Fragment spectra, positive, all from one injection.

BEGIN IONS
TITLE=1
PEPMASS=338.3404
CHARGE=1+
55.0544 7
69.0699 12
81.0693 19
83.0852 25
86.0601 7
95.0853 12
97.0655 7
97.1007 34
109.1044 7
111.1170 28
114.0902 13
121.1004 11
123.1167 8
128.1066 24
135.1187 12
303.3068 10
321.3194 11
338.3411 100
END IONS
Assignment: Lipid FA 22:1 amide (C22H43NO, [M+H]+); chains and positions are not fixed. Elutes at 12.5 min.
Assigned peaks: 338.3411 C22H44NO+ precursor; 128.1066 C7H14NO+; 123.1167 C9H15+; 121.1004 C9H13+; 111.1170 C8H15+; 97.1007 C7H13+; 97.0655 C6H9O+; 95.0853 C7H11+; 86.0601 C4H8NO+; 83.0852 C6H11+; 81.0693 C6H9+; 69.0699 C5H9+; 55.0544 C4H7+

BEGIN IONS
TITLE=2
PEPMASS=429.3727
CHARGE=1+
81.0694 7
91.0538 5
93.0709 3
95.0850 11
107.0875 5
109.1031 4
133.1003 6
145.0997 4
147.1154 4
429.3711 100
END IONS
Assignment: Ion formula C29H49O2+; adduct and structure open. Elutes at 13.1 min.
Assigned peaks: 429.3711 C29H49O2+ precursor; 133.1003 C10H13+; 95.0850 C7H11+; 91.0538 C7H7+; 81.0694 C6H9+

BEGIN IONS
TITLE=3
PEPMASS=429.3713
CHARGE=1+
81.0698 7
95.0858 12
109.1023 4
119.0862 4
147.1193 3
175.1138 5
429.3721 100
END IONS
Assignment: Ion formula C29H49O2+; adduct and structure open. Elutes at 13.1 min.
Assigned peaks: 429.3721 C29H49O2+ precursor; 119.0862 C9H11+; 95.0858 C7H11+; 81.0698 C6H9+

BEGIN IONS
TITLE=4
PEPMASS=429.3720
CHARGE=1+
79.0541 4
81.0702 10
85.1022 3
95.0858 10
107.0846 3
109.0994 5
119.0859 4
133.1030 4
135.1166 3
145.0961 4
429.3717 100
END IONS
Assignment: Ion formula C29H49O2+; adduct and structure open. Elutes at 13.1 min.
Assigned peaks: 429.3717 C29H49O2+ precursor; 135.1166 C10H15+; 119.0859 C9H11+; 107.0846 C8H11+; 95.0858 C7H11+; 85.1022 C6H13+; 81.0702 C6H9+; 79.0541 C6H7+

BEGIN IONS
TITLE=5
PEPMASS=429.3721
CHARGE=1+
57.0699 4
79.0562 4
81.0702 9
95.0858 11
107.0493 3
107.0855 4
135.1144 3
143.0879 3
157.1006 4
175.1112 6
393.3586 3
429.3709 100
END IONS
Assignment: Ion formula C29H49O2+; adduct and structure open. Elutes at 13.2 min.
Assigned peaks: 429.3709 C29H49O2+ precursor; 175.1112 C12H15O+; 157.1006 C12H13+; 107.0855 C8H11+; 107.0493 C7H7O+; 95.0858 C7H11+; 81.0702 C6H9+; 57.0699 C4H9+

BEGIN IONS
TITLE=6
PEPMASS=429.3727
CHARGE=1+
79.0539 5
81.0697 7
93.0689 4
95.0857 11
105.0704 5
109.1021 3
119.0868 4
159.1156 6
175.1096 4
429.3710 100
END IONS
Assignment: Ion formula C29H49O2+; adduct and structure open. Elutes at 13.2 min.
Assigned peaks: 429.3710 C29H49O2+ precursor; 109.1021 C8H13+; 105.0704 C8H9+; 95.0857 C7H11+; 93.0689 C7H9+; 81.0697 C6H9+; 79.0539 C6H7+

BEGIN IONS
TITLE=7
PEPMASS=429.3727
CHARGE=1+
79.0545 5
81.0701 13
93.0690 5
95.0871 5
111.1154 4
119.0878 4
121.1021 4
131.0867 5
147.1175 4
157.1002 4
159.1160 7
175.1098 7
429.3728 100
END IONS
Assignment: Ion formula C29H49O2+; adduct and structure open. Elutes at 13.2 min.
Assigned peaks: 429.3728 C29H49O2+ precursor; 159.1160 C12H15+; 157.1002 C12H13+; 147.1175 C11H15+; 121.1021 C9H13+; 93.0690 C7H9+; 81.0701 C6H9+; 79.0545 C6H7+

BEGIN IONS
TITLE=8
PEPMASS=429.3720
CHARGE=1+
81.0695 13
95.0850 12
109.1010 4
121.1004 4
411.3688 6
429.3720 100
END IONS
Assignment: Ion formula C29H49O2+; adduct and structure open. Elutes at 13.2 min.
Assigned peaks: 429.3720 C29H49O2+ precursor; 121.1004 C9H13+; 109.1010 C8H13+; 95.0850 C7H11+; 81.0695 C6H9+

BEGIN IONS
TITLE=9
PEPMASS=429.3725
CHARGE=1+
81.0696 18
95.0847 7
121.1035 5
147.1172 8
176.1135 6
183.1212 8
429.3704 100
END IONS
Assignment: Ion formula C29H49O2+; adduct and structure open. Elutes at 13.2 min.
Assigned peaks: 429.3704 C29H49O2+ precursor; 147.1172 C11H15+; 95.0847 C7H11+; 81.0696 C6H9+

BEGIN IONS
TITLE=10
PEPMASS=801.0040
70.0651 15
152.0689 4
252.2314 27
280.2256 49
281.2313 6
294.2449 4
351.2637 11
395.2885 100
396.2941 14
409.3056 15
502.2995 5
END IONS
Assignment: Unknown. Elutes at 13.3 min.

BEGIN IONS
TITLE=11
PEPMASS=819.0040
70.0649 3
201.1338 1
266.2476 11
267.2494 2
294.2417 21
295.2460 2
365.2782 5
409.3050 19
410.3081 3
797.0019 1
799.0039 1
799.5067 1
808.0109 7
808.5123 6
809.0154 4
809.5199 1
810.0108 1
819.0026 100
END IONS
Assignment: No confident match or formula. Elutes at 13.5 min.

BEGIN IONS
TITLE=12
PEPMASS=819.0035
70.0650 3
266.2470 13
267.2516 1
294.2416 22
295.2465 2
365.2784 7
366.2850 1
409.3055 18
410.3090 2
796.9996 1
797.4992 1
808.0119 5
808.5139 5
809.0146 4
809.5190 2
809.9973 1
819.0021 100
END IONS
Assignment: Not annotated. Elutes at 13.5 min.

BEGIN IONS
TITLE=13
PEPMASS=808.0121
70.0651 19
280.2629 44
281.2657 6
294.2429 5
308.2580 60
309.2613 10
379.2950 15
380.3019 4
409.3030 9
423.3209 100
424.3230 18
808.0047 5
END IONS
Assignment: No confident match or formula. Elutes at 13.6 min.

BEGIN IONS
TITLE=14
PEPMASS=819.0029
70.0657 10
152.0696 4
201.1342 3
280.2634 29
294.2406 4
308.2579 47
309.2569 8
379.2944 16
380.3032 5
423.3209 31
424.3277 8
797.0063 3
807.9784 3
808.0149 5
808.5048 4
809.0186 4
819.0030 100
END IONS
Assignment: Unknown. Elutes at 13.6 min.

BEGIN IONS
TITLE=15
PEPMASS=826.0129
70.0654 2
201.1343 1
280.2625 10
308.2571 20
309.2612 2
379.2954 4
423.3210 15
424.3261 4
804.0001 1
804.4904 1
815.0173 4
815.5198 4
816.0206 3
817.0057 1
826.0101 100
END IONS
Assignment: Unknown. Elutes at 13.6 min.

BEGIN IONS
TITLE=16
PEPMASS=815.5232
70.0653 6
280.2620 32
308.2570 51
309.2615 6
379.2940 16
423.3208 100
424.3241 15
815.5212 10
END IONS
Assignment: Not annotated. Elutes at 13.6 min.

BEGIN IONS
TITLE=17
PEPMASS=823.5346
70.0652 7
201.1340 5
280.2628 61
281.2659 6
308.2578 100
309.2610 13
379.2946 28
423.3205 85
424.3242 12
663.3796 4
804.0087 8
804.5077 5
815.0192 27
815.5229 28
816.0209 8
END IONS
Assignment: No confident match or formula. Elutes at 13.6 min.

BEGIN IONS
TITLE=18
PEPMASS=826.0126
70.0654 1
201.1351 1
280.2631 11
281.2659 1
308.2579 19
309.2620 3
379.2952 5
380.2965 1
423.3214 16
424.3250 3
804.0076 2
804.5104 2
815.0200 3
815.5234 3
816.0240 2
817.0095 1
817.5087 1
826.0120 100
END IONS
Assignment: Unassigned. Elutes at 13.7 min.

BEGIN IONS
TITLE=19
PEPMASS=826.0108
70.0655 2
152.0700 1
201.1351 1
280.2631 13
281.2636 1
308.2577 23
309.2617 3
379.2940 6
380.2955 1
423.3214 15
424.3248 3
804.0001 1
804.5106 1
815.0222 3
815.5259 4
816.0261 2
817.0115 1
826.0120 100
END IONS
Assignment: Unassigned. Elutes at 13.7 min.

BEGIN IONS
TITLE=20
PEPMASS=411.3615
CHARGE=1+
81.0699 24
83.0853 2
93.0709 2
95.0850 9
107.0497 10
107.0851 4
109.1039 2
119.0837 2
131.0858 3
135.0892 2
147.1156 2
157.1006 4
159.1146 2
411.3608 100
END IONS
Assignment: Ion formula C29H47O+; adduct and structure open. Class: Steroids and steroid derivatives. Elutes at 15.6 min.
Assigned peaks: 411.3608 C29H47O+ precursor; 157.1006 C12H13+; 131.0858 C10H11+; 107.0851 C8H11+; 107.0497 C7H7O+; 95.0850 C7H11+; 83.0853 C6H11+; 81.0699 C6H9+

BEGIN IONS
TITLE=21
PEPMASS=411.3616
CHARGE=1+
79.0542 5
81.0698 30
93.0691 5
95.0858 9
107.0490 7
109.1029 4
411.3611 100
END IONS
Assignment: Ion formula C29H47O+; adduct and structure open. Class: Steroids and steroid derivatives. Elutes at 15.7 min.
Assigned peaks: 411.3611 C29H47O+ precursor; 107.0490 C7H7O+; 95.0858 C7H11+; 93.0691 C7H9+; 81.0698 C6H9+; 79.0542 C6H7+

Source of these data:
Source: Streptomyces sp. BRA-346
Mass spectrometer: ESI-qQTOF Impact II
Treatment: no elicitor
Extract: ethyl acetate crude extract
Medium: A1 medium
Method: positive mode UPLC-MS/MS
Title: Streptomyces sp. BRA-346 ChemicalElicitation Sup
